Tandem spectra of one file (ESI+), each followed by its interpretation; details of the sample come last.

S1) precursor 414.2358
70.0672 / 84
84.0803 / 54 "C5H10N+"
86.0957 / 72 "C5H12N+"
130.0500 / 180 "C5H8NO3+"
136.0766 / 41
143.1169 / 242 "C7H15N2O+"
147.0748 / 665
148.0799 / 49
227.1020 / 140 "C10H15N2O4+"
228.1078 / 39
244.1285 / 1000 "C10H18N3O4+"
245.1323 / 128
295.1615 / 47 "C10H23N4O6+"
Result: Likely formula C18H31N5O6 ([M+H]+, ion C18H32N5O6+). It comes off at 1.3 min.
Possible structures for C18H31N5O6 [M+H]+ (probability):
CC(C)CC(NC(=O)CN)C(=O)N1CCCC1C(=O)NC(CCC(N)=O)C(=O)O (in silico): 6%
CCC(C)C(NC(=O)CN)C(=O)N1CCCC1C(=O)NC(CCC(N)=O)C(=O)O (in silico): 5%
none of these: 89%

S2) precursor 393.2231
150.0910 / 324 "C9H12NO+"
154.0863 / 88 "C8H12NO2+"
164.1063 / 144 "C10H14NO+"
180.1021 / 109 "C10H14NO2+"
182.1179 / 195 "C10H16NO2+"
198.1126 / 236 "C10H16NO3+"
210.1124 / 81 "C11H16NO3+"
212.1278 / 188 "C11H18NO3+"
216.1229 / 937 "C10H18NO4+"
217.1254 / 68
230.1387 / 1000 "C11H20NO4+"
231.1422 / 92
307.1652 / 236 "C16H23N2O4+"
309.1812 / 474 "C16H25N2O4+"
310.1833 / 80
339.1909 / 169 "C17H27N2O5+"
355.1874 / 182
357.2030 / 213 "C17H29N2O6+"
Result: Likely formula C17H32N2O8 ([M+H]+, ion C17H33N2O8+). It comes off at 1.4 min.

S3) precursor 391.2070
116.0695 / 80 "C5H10NO2+"
128.1059 / 54 "C7H14NO+"
150.0907 / 212 "C9H12NO+"
164.1061 / 126 "C10H14NO+"
170.0810 / 62 "C8H12NO3+"
182.1181 / 48 "C10H16NO2+"
198.1120 / 104 "C10H16NO3+"
210.1137 / 55
212.1270 / 201 "C11H18NO3+"
216.1222 / 245 "C10H18NO4+"
229.1565 / 57
230.1384 / 1000 "C11H20NO4+"
231.1408 / 112
307.1658 / 288 "C16H23N2O4+"
309.1813 / 271 "C16H25N2O4+"
339.1937 / 54
355.1870 / 244 "C17H27N2O6+"
357.1996 / 85
Result: Likely formula C17H30N2O8 ([M+H]+, ion C17H31N2O8+). It comes off at 1.5 min.
Possible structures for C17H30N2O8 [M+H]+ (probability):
CC(C)CC(NCC(=O)C(O)C(O)C(O)CO)C(=O)N1CCCC1C(=O)O (in silico): 12%
CCC(C)C(NCC(=O)C(O)C(O)C(O)CO)C(=O)N1CCCC1C(=O)O (in silico): 4%
none of these: 84%

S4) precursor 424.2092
84.0817 / 45
86.0974 / 118
126.0541 / 40
129.1013 / 98 "C6H13N2O+"
136.0757 / 1000 "C8H10NO+"
137.0784 / 57
148.0608 / 83 "C5H10NO4+"
183.1463 / 76
211.1415 / 48
217.1186 / 115 "C9H17N2O4+"
249.1621 / 65 "C19H21+"
261.1456 / 65
314.1709 / 85 "C14H24N3O5+"
Result: Likely formula C20H29N3O7 ([M+H]+, ion C20H30N3O7+). It comes off at 1.6 min.
Possible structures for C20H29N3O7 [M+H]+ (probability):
Tyr-Leu-Glu, CC(C)CC(NC(=O)C(N)Cc1ccc(O)cc1)C(=O)NC(CCC(=O)O)C(=O)O: 49%
Tyr-Ile-Glu, CCC(C)C(NC(=O)C(N)Cc1ccc(O)cc1)C(=O)NC(CCC(=O)O)C(=O)O: 5%
none of these: 46%

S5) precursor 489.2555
72.0826 / 53
86.0973 / 259
102.0550 / 58 "C4H8NO2+"
130.0503 / 33
138.0911 / 53 "C8H12NO+"
148.0604 / 152 "C5H10NO4+"
149.0652 / 33
156.0992 / 83
183.1128 / 250 "C9H15N2O2+"
185.1662 / 68
201.1227 / 1000 "C9H17N2O3+"
202.1266 / 112
211.1082 / 64 "C10H15N2O3+"
229.1182 / 328 "C10H17N2O4+"
230.1233 / 40
261.1445 / 371 "C11H21N2O5+"
262.1505 / 61
Result: Composition C21H37N4O9+; not identified further. It comes off at 1.7 min.

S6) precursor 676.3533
143.1172 / 676 "C7H15N2O+"
171.1129 / 778 "C8H15N2O2+"
189.1232 / 163 "C8H17N2O3+"
201.1222 / 154 "C9H17N2O3+"
270.1452 / 144
282.1088 / 165
300.1205 / 363 "C13H14N7O2+"
300.1553 / 744
369.1797 / 171
387.1874 / 191 "C16H27N4O7+"
399.1847 / 250
452.2151 / 485
470.2247 / 1000 "C20H32N5O8+"
471.2275 / 222
488.2372 / 255 "C25H34N3O7+"
569.2910 / 397 "C25H41N6O9+"
587.3014 / 224 "C25H43N6O10+"
676.3534 / 156 "precursor"
Result: Likely formula C28H49N7O12 ([M+H]+, ion C28H50N7O12+). It comes off at 1.8 min.

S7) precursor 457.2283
86.0965 / 180 "C5H12N+"
120.0815 / 1000 "C8H10N+"
129.1021 / 508 "C6H13N2O+"
136.0754 / 169 "C8H10NO+"
164.1070 / 173 "C10H14NO+"
194.1169 / 168 "C11H16NO2+"
196.1365 / 190
212.1281 / 332 "C11H18NO3+"
216.0963 / 194 "C8H14N3O4+"
230.1382 / 587 "C11H20NO4+"
231.1444 / 133
239.1398 / 141
240.1346 / 234 "C11H18N3O3+"
293.1496 / 282 "C15H21N2O4+"
323.1625 / 233 "C19H21N3O2+•"
351.1560 / 132 "C17H23N2O6+"
373.1779 / 324
415.7068 / 168
Result: Composition C20H33N4O8+; not identified further. This ion alone may not settle the call. It comes off at 2.2 min.

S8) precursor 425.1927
116.0711 / 188 "C5H10NO2+"
120.0805 / 158 "C8H10N+"
132.0835 / 75
144.0803 / 73 "C10H10N+"
165.0179 / 91 "C8H5O4+"
198.0913 / 200 "C13H12NO+"
228.1023 / 99 "C14H14NO2+"
230.1409 / 71
246.1111 / 118 "C14H16NO3+"
247.1181 / 92 "C11H19O6+"
263.1402 / 154
264.1237 / 1000 "C14H18NO4+"
265.1274 / 179
341.1505 / 540 "C19H21N2O4+"
342.1530 / 68
389.1711 / 432 "C20H25N2O6+"
390.1708 / 68
407.1798 / 135 "C20H27N2O7+"
Result: Likely formula C20H28N2O8 ([M+H]+, ion C20H29N2O8+). Class: Carboxylic acids and derivatives. It comes off at 2.5 min.
Possible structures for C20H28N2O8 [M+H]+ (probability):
O=C(CNC(Cc1ccccc1)C(=O)N1CCCC1C(=O)O)C(O)C(O)C(O)CO (in silico): 19%
O=C(O)C1CCCN1C(=O)C(Cc1ccccc1)NCC1(O)OC(CO)C(O)C1O (in silico): 4%
none of these: 77%

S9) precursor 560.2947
70.0672 / 42
86.0962 / 76 "C5H12N+"
101.0715 / 69 "C4H9N2O+"
140.0699 / 44 "C7H10NO2+"
173.1278 / 143 "C8H17N2O2+"
185.0935 / 48
200.1393 / 55 "C9H18N3O2+"
201.1248 / 55
203.1033 / 388
217.1184 / 1000 "C9H17N2O4+"
218.1212 / 141
228.1353 / 55
230.1403 / 45 "C12H16N5+"
231.0981 / 585 "C9H15N2O5+"
232.1004 / 76
309.1458 / 48
329.1849 / 115
330.1995 / 73
Result: Likely formula C24H41N5O10 ([M+H]+, ion C24H42N5O10+). It comes off at 2.7 min.
Possible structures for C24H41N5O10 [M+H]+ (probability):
CCC(C)C(NC(=O)C(CCC(=O)O)NC(=O)C(N)C(C)O)C(=O)N1CCCC1C(=O)NC(C(=O)O)C(C)O (in silico): 12%
CC(C)CC(NC(=O)C(CCC(=O)O)NC(=O)C(N)C(C)O)C(=O)N1CCCC1C(=O)NC(C(=O)O)C(C)O (in silico): 7%
none of these: 81%

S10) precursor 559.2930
86.0971 / 369 "C5H12N+"
104.0534 / 446 "C4H10NS+"
181.0969 / 186 "C9H13N2O2+"
183.1491 / 706 "C10H19N2O+"
197.1287 / 231 "C10H17N2O2+"
200.1036 / 787
201.0888 / 835 "C9H9N6+"
211.1449 / 450
218.1141 / 751
229.1005 / 805
242.1501 / 197 "C11H20N3O3+"
243.1356 / 188 "C12H15N6+"
339.2032 / 504
342.1857 / 1000
343.1885 / 187
428.2532 / 545 "C16H38N5O6S+"
470.2452 / 423
559.2916 / 754 "precursor"
Result: Likely formula C24H42N6O7S ([M+H]+, ion C24H43N6O7S+). It comes off at 2.9 min.
Possible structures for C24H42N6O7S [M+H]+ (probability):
CCC(C)C(NC(=O)C1CCCN1C(=O)C(N)CCSC)C(=O)NC(CCC(N)=O)C(=O)NC(C)C(=O)O: 29%
CSCCC(N)C(=O)N1CCCC1C(=O)NC(CC(C)C)C(=O)NC(CCC(N)=O)C(=O)NC(C)C(=O)O (in silico): 5%
none of these: 66%

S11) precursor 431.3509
123.0801 / 38
151.0747 / 1000 "C9H11O2+"
152.0779 / 118
311.2939 / 103 "C20H39O2+"
312.3006 / 30
Result: Composition C28H47O3+; not identified further. It comes off at 7.8 min.
Possible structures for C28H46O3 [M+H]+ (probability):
Cc1c(O)cc2c(c1C)OC(C)(CCCC(C)CCCC(C)CCCC(C)C)CC2=O: 7%
CC(=CCC1=C(O)C(C)=C(C)C(=O)C1=O)CCCC(C)CCCC(C)CCCC(C)C: 5%
Cc1c(O)cc2c(c1C)OC(C)(CCCC(C)CCCC(C)CCC1OC1(C)C)CC2 (in silico): 3%
Cc1c(O)cc2c(c1C)OC(C)(CCCC(C)CCCC(C)CCCC(C)C=O)CC2 (in silico): 3%
none of these: 82%

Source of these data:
Sample origin: Mus musculus
Acquired on: impact
Preparation in this study: C18 reversed-phase UHPLC, Bruker Maxis Impact QTOF, positive polarity data-dependent MS/MS; 5 µL injection; samples in 96-well plates.
Method: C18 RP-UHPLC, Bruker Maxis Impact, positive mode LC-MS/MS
